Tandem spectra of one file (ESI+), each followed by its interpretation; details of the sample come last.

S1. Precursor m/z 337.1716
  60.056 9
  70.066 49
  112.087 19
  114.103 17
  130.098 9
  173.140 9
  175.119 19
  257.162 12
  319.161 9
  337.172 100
C12H25N4O7+; most likely C12H24N4O7 as [M+H]+. No structure assigned. Elutes at 62 s.
Fragment ions: m/z 337.172 precursor; m/z 319.161 C12H23N4O6+ loss of H2O; m/z 257.162 C11H21N4O3+ loss of CH4O4; m/z 175.119 C6H15N4O2+ loss of C6H10O5; m/z 173.140 C7H17N4O+ loss of C5H8O6; m/z 130.098 C5H12N3O+; m/z 114.103 C5H12N3+; m/z 112.087 C5H10N3+; m/z 70.066 C4H8N+
Structure candidates for C12H24N4O7 [M+H]+, most likely first: N2-Fructopyranosylarginine, N=C(N)NCCCC(NCC1(O)OCC(O)C(O)C1O)C(=O)O: 0.22; NC(N)=NCCCC(NCC(=O)C(O)C(O)C(O)CO)C(=O)O: 0.09; NC(N)=NCCCC(NC1C(O)OC(CO)C(O)C1O)C(=O)O: 0.05; something else: 0.64

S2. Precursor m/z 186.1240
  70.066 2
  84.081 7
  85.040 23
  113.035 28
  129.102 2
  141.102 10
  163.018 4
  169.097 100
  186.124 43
The ion is C8H16N3O2+. Class: Carboxylic acids and derivatives. Elutes at 63 s.
Fragment ions: m/z 186.124 precursor; m/z 169.097 C8H13N2O2+ loss of NH3; m/z 141.102 C7H13N2O+ loss of CH3NO; m/z 113.035 C4H5N2O2+ loss of C4H11N; m/z 85.040 C3H5N2O+ loss of C5H11NO; m/z 84.081 C5H10N+ loss of C3H6N2O2
Structure candidates for C8H15N3O2 [M+H]+, most likely first: NCCCCC1NC(=O)CNC1=O: 0.34; something else: 0.66

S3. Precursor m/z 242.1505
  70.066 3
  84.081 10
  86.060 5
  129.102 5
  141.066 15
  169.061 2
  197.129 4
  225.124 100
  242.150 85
C11H20N3O3+; most likely C11H19N3O3 as [M+H]+. No structure assigned. Class: Carboxylic acids and derivatives. Elutes at 65 s.
Fragment ions: m/z 242.150 precursor; m/z 225.124 C11H17N2O3+ loss of NH3; m/z 197.129 C10H17N2O2+ loss of CH3NO; m/z 141.066 C6H9N2O2+ loss of C5H11NO; m/z 129.102 C6H13N2O+ loss of C5H7NO2; m/z 86.060 C4H8NO+ loss of C7H12N2O2; m/z 84.081 C5H10N+ loss of C6H10N2O3
Structure candidates for C11H19N3O3 [M+H]+, most likely first: NCCCCC1NC(=O)C2CC(O)CN2C1=O (in silico): 0.19; something else: 0.81

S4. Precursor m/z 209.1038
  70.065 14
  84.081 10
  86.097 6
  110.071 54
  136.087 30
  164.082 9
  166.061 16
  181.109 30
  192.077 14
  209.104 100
The ion is C9H13N4O2+. Elutes at 66 s.
Fragment ions: m/z 209.104 precursor; m/z 192.077 C9H10N3O2+ loss of NH3; m/z 181.109 C8H13N4O+ loss of CO; m/z 166.061 C7H8N3O2+ loss of C2H5N; m/z 164.082 C8H10N3O+ loss of CH3NO; m/z 136.087 C7H10N3+ loss of C2H3NO2; m/z 110.071 C5H8N3+ loss of C4H5NO2; m/z 84.081 C5H10N+ loss of C4H3N3O2; m/z 70.065 C4H8N+ loss of C5H5N3O2

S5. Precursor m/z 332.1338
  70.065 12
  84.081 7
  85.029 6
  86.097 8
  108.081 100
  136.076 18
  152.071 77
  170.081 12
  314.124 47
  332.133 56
The ion is C14H22NO8+. Elutes at 68 s.
Fragment ions: m/z 332.133 precursor; m/z 314.124 C14H20NO7+ loss of H2O; m/z 170.081 C8H12NO3+ loss of C6H10O5; m/z 152.071 C8H10NO2+ loss of C6H12O6; m/z 136.076 C8H10NO+ loss of C6H12O7; m/z 108.081 C7H10N+; m/z 86.097 C5H12N+; m/z 85.029 C4H5O2+; m/z 84.081 C5H10N+; m/z 70.065 C4H8N+

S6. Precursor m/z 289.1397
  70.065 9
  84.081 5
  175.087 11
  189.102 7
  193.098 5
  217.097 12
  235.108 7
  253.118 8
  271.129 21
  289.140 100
C12H21N2O6+; most likely C12H20N2O6 as [M+H]+. No structure assigned. Elutes at 87 s.
Fragment ions: m/z 289.140 precursor; m/z 271.129 C12H19N2O5+ loss of H2O; m/z 253.118 C12H17N2O4+ loss of 2 H2O; m/z 235.108 C12H15N2O3+ loss of 3 H2O; m/z 217.097 C12H13N2O2+ loss of H8O4; m/z 193.098 C10H13N2O2+ loss of C2H8O4; m/z 189.102 C11H13N2O+ loss of CH8O5; m/z 175.087 C10H11N2O+ loss of C2H10O5; m/z 84.081 C5H10N+; m/z 70.065 C4H8N+
Structure candidates for C12H20N2O6 [M+H]+, most likely first: 4-[6-(2,3,4-trihydroxybutyl)pyrazin-2-yl]butane-1,2,3-triol, OCC(O)C(O)Cc1cncc(CC(O)C(O)CO)n1: 0.09; 4-[5-(2,3,4-trihydroxybutyl)pyrazin-2-yl]butane-1,2,3-triol, OCC(O)C(O)Cc1cnc(CC(O)C(O)CO)cn1 (in silico): 0.08; 1-[5-(3,4-dihydroxybutyl)pyrazin-2-yl]butane-1,2,3,4-tetrol, OCC(O)CCc1cnc(C(O)C(O)C(O)CO)cn1: 0.04; something else: 0.79

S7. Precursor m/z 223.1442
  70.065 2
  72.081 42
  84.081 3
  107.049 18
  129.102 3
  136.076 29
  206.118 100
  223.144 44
The ion is C12H19N2O2+. Elutes at 87 s.
Fragment ions: m/z 223.144 precursor; m/z 206.118 C12H16NO2+ loss of NH3; m/z 136.076 C8H10NO+ loss of C4H9NO; m/z 107.049 C7H7O+ loss of C5H12N2O; m/z 72.081 C4H10N+ loss of C8H9NO2

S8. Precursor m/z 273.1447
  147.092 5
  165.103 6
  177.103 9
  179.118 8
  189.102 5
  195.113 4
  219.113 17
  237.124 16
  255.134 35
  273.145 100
C12H21N2O5+; most likely C12H20N2O5 as [M+H]+. No structure assigned. Elutes at 97 s.
Fragment ions: m/z 273.145 precursor; m/z 255.134 C12H19N2O4+ loss of H2O; m/z 237.124 C12H17N2O3+ loss of 2 H2O; m/z 219.113 C12H15N2O2+ loss of 3 H2O; m/z 195.113 C10H15N2O2+ loss of C2H6O3; m/z 189.102 C11H13N2O+ loss of CH8O4; m/z 179.118 C10H15N2O+ loss of C2H6O4; m/z 177.103 C10H13N2O+ loss of C2H8O4; m/z 165.103 C9H13N2O+ loss of C3H8O4; m/z 147.092 C9H11N2+ loss of C3H10O5
Structure candidates for C12H20N2O5 [M+H]+, most likely first: 4-[5-(3,4-dihydroxybutyl)pyrazin-2-yl]butane-1,2,3-triol, OCC(O)CCc1cnc(CC(O)C(O)CO)cn1: 0.22; 1-[6-(4-hydroxybutyl)pyrazin-2-yl]butane-1,2,3,4-tetrol, OCCCCc1cncc(C(O)C(O)C(O)CO)n1: 0.06; 4-[6-(2,3-dihydroxybutyl)pyrazin-2-yl]butane-1,2,3-triol, CC(O)C(O)Cc1cncc(CC(O)C(O)CO)n1: 0.04; 4-[5-(2,3-dihydroxybutyl)pyrazin-2-yl]butane-1,2,3-triol, CC(O)C(O)Cc1cnc(CC(O)C(O)CO)cn1: 0.03; something else: 0.65

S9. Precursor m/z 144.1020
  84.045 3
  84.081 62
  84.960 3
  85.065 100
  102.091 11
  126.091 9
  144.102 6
The ion is C7H14NO2+. Elutes at 109 s.
Fragment ions: m/z 144.102 precursor; m/z 126.091 C7H12NO+ loss of H2O; m/z 102.091 C5H12NO+ loss of C2H2O; m/z 85.065 C5H9O+ loss of C2H5NO; m/z 84.081 C5H10N+ loss of C2H4O2

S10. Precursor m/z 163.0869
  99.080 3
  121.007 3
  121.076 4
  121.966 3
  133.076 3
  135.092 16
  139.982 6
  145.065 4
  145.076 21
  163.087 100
The ion is C9H11N2O+. Possibly formed in the source. Elutes at 112 s.
Fragment ions: m/z 163.087 precursor; m/z 145.076 C9H9N2+ loss of H2O; m/z 135.092 C8H11N2+ loss of CO; m/z 133.076 C8H9N2+ loss of CH2O; m/z 121.076 C7H9N2+ loss of C2H2O

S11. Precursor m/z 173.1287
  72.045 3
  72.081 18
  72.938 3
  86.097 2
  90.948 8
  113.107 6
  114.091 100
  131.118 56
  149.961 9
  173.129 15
The ion is C8H17N2O2+. Elutes at 113 s.
Fragment ions: m/z 173.129 precursor; m/z 131.118 C6H15N2O+ loss of C2H2O; m/z 114.091 C6H12NO+ loss of C2H5NO; m/z 113.107 C6H13N2+ loss of C2H4O2; m/z 72.081 C4H10N+ loss of C4H7NO2

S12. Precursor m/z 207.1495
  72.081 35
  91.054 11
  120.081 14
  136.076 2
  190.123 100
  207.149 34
C12H19N2O+; most likely C12H18N2O as [M+H]+. No structure assigned. Elutes at 128 s.
Fragment ions: m/z 207.149 precursor; m/z 190.123 C12H16NO+ loss of NH3; m/z 120.081 C8H10N+ loss of C4H9NO; m/z 91.054 C7H7+ loss of C5H12N2O; m/z 72.081 C4H10N+ loss of C8H9NO
Structure candidates for C12H18N2O [M+H]+, most likely first: N-(4-aminobutyl)-2-phenylacetamide, NCCCCNC(=O)Cc1ccccc1 (in silico): 0.22; something else: 0.78

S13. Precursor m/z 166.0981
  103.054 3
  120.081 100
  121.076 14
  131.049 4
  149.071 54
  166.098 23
Ion C8H12N3O+; neutral C8H11N3O, RDBE 5; structure open. Elutes at 129 s.
Fragment ions: m/z 166.098 precursor; m/z 149.071 C8H9N2O+ loss of NH3; m/z 121.076 C7H9N2+ loss of CH3NO

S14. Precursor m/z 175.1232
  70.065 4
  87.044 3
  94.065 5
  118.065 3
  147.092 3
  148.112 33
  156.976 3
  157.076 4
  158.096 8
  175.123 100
The ion is C11H15N2+. Elutes at 143 s.
Fragment ions: m/z 175.123 precursor; m/z 158.096 C11H12N+ loss of NH3; m/z 148.112 C10H14N+ loss of HCN; m/z 147.092 C9H11N2+ loss of C2H4; m/z 118.065 C8H8N+ loss of C3H7N; m/z 94.065 C6H8N+ loss of C5H7N; m/z 70.065 C4H8N+ loss of C7H7N

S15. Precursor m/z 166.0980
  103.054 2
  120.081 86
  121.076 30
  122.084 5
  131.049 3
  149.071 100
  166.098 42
C8H12N3O+; most likely C8H11N3O as [M+H]+. No structure assigned. Elutes at 150 s.
Fragment ions: m/z 166.098 precursor; m/z 149.071 C8H9N2O+ loss of NH3; m/z 121.076 C7H9N2+ loss of CH3NO
Structure candidates for C8H11N3O [M+H]+, most likely first: (3-amino-4-methylphenyl)urea, Cc1ccc(NC(N)=O)cc1N: 0.25; (5-amino-2-methylphenyl)urea, Cc1ccc(N)cc1NC(N)=O: 0.11; (3-amino-2-methylphenyl)urea, Cc1c(N)cccc1NC(N)=O: 0.03; something else: 0.61

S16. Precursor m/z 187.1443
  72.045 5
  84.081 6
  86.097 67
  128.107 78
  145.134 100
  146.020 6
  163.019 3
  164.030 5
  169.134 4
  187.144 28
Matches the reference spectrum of N-(5-acetamidopentyl)acetamide. Formula C9H18N2O2, ion [M+H]+, structure CC(=O)NCCCCCNC(C)=O. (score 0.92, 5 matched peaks). Elutes at 163 s.
Fragment ions: m/z 187.144 precursor; m/z 169.134 C9H17N2O+ loss of H2O; m/z 145.134 C7H17N2O+ loss of C2H2O; m/z 128.107 C7H14NO+ loss of C2H5NO; m/z 86.097 C5H12N+ loss of C4H7NO2; m/z 72.045 C3H6NO+ loss of C6H13NO

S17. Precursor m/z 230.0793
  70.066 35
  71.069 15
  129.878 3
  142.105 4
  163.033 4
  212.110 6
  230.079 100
The ion is C11H13NNaO3+. This ion alone may not settle the call. Elutes at 193 s.
Fragment ions: m/z 230.079 precursor; m/z 70.066 C4H8N+ loss of C7H5NaO3

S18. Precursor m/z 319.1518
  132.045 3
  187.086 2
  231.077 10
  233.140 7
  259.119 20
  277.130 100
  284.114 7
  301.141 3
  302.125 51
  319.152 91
Best ion formula, uncertain: C14H19N6O3+. Elutes at 221 s.
Fragment ions: m/z 319.152 precursor; m/z 302.125 C14H16N5O3+ loss of NH3; m/z 284.114 C14H14N5O2+ loss of H2O + NH3; m/z 277.130 C13H17N4O3+ loss of CH2N2; m/z 259.119 C13H15N4O2+ loss of CH4N2O; m/z 233.140 C12H17N4O+ loss of C2H2N2O2; m/z 231.077 C12H11N2O3+ loss of C2H8N4

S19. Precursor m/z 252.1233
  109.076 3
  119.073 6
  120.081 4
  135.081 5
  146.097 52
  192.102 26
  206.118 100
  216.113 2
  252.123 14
C13H18NO4+; most likely C13H17NO4 as [M+H]+. No structure assigned. Class: Carboxylic acids and derivatives. Elutes at 244 s.
Fragment ions: m/z 252.123 precursor; m/z 206.118 C12H16NO2+ loss of CH2O2; m/z 192.102 C11H14NO2+ loss of C2H4O2; m/z 146.097 C10H12N+ loss of C3H6O4; m/z 135.081 C9H11O+ loss of C4H7NO3
Structure candidates for C13H17NO4 [M+H]+, most likely first: COC(=O)C(C)NC(Cc1ccccc1)C(=O)O (in silico): 0.10; 1-methyl hydrogen 3-phenyl-2(s),2'(s)-iminodipropionate, COC(=O)C(Cc1ccccc1)NC(C)C(=O)O: 0.08; CC(CC(=O)O)NC(Cc1ccccc1)C(=O)O (in silico): 0.04; something else: 0.78

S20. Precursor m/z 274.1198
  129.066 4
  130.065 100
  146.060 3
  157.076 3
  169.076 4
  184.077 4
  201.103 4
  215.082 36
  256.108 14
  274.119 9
C14H16N3O3+; most likely C14H15N3O3 as [M+H]+. No structure assigned. Elutes at 260 s.
Fragment ions: m/z 274.119 precursor; m/z 256.108 C14H14N3O2+ loss of H2O; m/z 215.082 C12H11N2O2+ loss of C2H5NO; m/z 184.077 C12H10NO+ loss of C2H6N2O2; m/z 169.076 C11H9N2+ loss of C3H7NO3; m/z 130.065 C9H8N+ loss of C5H8N2O3
Structure candidates for C14H15N3O3 [M+H]+, most likely first: CC1NC(=O)C2CC3(O)c4ccccc4NC3N2C1=O: 0.34; CN1CC(=O)N2C3Nc4ccccc4C3C(O)C2C1=O: 0.04; something else: 0.62

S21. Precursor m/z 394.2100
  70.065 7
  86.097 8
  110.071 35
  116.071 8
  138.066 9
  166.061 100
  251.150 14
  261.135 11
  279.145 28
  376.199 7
C18H28N5O5+; most likely C18H27N5O5 as [M+H]+. No structure assigned. Elutes at 261 s.
Fragment ions: m/z 376.199 C18H26N5O4+ loss of H2O; m/z 279.145 C13H19N4O3+ loss of C5H9NO2; m/z 261.135 C13H17N4O2+ loss of C5H11NO3; m/z 251.150 C12H19N4O2+ loss of C6H9NO3; m/z 166.061 C7H8N3O2+; m/z 138.066 C6H8N3O+; m/z 116.071 C5H10NO2+; m/z 110.071 C5H8N3+; m/z 86.097 C5H12N+; m/z 70.065 C4H8N+
Structure candidates for C18H27N5O5 [M+H]+, most likely first: CC(C)CC(NC(=O)C(Cc1cnc[nH]1)NC=O)C(=O)N1CCCC1C(=O)O (in silico): 0.07; CCC(C)C(NC=O)C(=O)NC(Cc1cnc[nH]1)C(=O)N1CCCC1C(=O)O (in silico): 0.03; something else: 0.90

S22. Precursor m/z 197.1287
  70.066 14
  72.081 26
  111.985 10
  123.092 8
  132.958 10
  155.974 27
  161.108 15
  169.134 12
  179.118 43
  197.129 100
The ion is C10H17N2O2+. Possibly formed in the source. Elutes at 264 s.
Fragment ions: m/z 197.129 precursor; m/z 179.118 C10H15N2O+ loss of H2O; m/z 169.134 C9H17N2O+ loss of CO; m/z 161.108 C10H13N2+ loss of 2 H2O; m/z 123.092 C7H11N2+ loss of C3H6O2; m/z 72.081 C4H10N+ loss of C6H7NO2; m/z 70.066 C4H8N+ loss of C6H9NO2

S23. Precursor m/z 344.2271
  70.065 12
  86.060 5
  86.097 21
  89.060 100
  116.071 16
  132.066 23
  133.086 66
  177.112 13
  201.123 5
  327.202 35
The ion is C14H34NO8+. Class: Organooxygen compounds. Elutes at 271 s.
Fragment ions: m/z 327.202 C14H31O8+ loss of NH3; m/z 177.112 C8H17O4+ loss of C6H17NO4; m/z 133.086 C6H13O3+; m/z 89.060 C4H9O2+

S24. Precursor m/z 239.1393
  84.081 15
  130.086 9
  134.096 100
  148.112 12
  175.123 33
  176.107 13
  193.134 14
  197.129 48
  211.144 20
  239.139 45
The ion is C12H19N2O3+. Possibly formed in the source. Elutes at 277 s.
Fragment ions: m/z 239.139 precursor; m/z 211.144 C11H19N2O2+ loss of CO; m/z 197.129 C10H17N2O2+ loss of C2H2O; m/z 193.134 C11H17N2O+ loss of CH2O2; m/z 176.107 C11H14NO+ loss of CH5NO2; m/z 175.123 C11H15N2+ loss of CH2O2 + H2O; m/z 148.112 C10H14N+ loss of C2H5NO3; m/z 134.096 C9H12N+ loss of C3H7NO3; m/z 130.086 C6H12NO2+ loss of C6H7NO; m/z 84.081 C5H10N+ loss of C7H9NO3

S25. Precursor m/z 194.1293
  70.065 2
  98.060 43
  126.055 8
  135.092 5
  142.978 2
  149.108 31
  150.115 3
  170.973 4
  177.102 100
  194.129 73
The ion is C10H16N3O+. Elutes at 277 s.
Fragment ions: m/z 194.129 precursor; m/z 177.102 C10H13N2O+ loss of NH3; m/z 149.108 C9H13N2+ loss of CH3NO; m/z 135.092 C8H11N2+ loss of C2H5NO; m/z 98.060 C5H8NO+ loss of C5H8N2

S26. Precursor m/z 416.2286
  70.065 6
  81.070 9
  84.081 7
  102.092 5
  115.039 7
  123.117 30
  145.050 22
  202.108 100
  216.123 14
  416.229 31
C20H34NO8+; most likely C20H33NO8 as [M+H]+. No structure assigned. Elutes at 283 s.
Fragment ions: m/z 416.229 precursor; m/z 216.123 C10H18NO4+; m/z 202.108 C9H16NO4+; m/z 145.050 C6H9O4+; m/z 123.117 C9H15+; m/z 115.039 C5H7O3+; m/z 102.092 C5H12NO+; m/z 84.081 C5H10N+; m/z 81.070 C6H9+; m/z 70.065 C4H8N+
Structure candidates for C20H33NO8 [M+H]+, most likely first: COC(=O)CCC(=O)OC1CC(C)(C)N(CCOC(=O)CCC(=O)O)C(C)(C)C1 (in silico): 0.21; something else: 0.79

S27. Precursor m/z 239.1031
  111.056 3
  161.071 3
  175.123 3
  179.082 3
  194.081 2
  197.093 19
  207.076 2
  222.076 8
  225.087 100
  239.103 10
C11H15N2O4+; most likely C11H14N2O4 as [M+H]+. No structure assigned. Elutes at 287 s.
Fragment ions: m/z 239.103 precursor; m/z 225.087 C10H13N2O4+ loss of CH2; m/z 222.076 C11H12NO4+ loss of NH3; m/z 197.093 C9H13N2O3+ loss of C2H2O

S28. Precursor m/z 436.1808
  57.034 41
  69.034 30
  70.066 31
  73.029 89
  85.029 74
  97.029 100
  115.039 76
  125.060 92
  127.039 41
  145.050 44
The ion is C18H30NO11+. Elutes at 288 s.
Fragment ions: m/z 145.050 C6H9O4+; m/z 127.039 C6H7O3+; m/z 125.060 C7H9O2+; m/z 115.039 C5H7O3+; m/z 97.029 C5H5O2+; m/z 85.029 C4H5O2+; m/z 73.029 C3H5O2+; m/z 69.034 C4H5O+; m/z 57.034 C3H5O+

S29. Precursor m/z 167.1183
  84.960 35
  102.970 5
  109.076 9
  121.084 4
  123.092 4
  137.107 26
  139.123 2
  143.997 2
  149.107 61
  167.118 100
The ion is C9H15N2O+. Elutes at 293 s.
Fragment ions: m/z 167.118 precursor; m/z 149.107 C9H13N2+ loss of H2O; m/z 139.123 C8H15N2+ loss of CO; m/z 137.107 C8H13N2+ loss of CH2O; m/z 123.092 C7H11N2+ loss of C2H4O; m/z 109.076 C6H9N2+ loss of C3H6O

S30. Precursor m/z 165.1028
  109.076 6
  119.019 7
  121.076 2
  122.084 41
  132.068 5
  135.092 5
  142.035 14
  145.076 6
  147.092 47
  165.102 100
The ion is C9H13N2O+. Elutes at 304 s.
Fragment ions: m/z 165.102 precursor; m/z 147.092 C9H11N2+ loss of H2O; m/z 135.092 C8H11N2+ loss of CH2O; m/z 132.068 C8H8N2+•; m/z 122.084 C7H10N2+•; m/z 121.076 C7H9N2+ loss of C2H4O; m/z 109.076 C6H9N2+ loss of C3H4O

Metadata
Organism or sample type: Bacteroides thetaiotaomicron
Acquired on: Q Exactive
Preparation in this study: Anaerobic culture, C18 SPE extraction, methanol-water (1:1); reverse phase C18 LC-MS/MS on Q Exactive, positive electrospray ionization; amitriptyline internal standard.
Time: 72 h
Medium: PSB
Extract: C18 SPE, methanol-water (1:1)
Treatment: Fries extract
Method: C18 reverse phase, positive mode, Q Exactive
Strain: VPI-5482
Study: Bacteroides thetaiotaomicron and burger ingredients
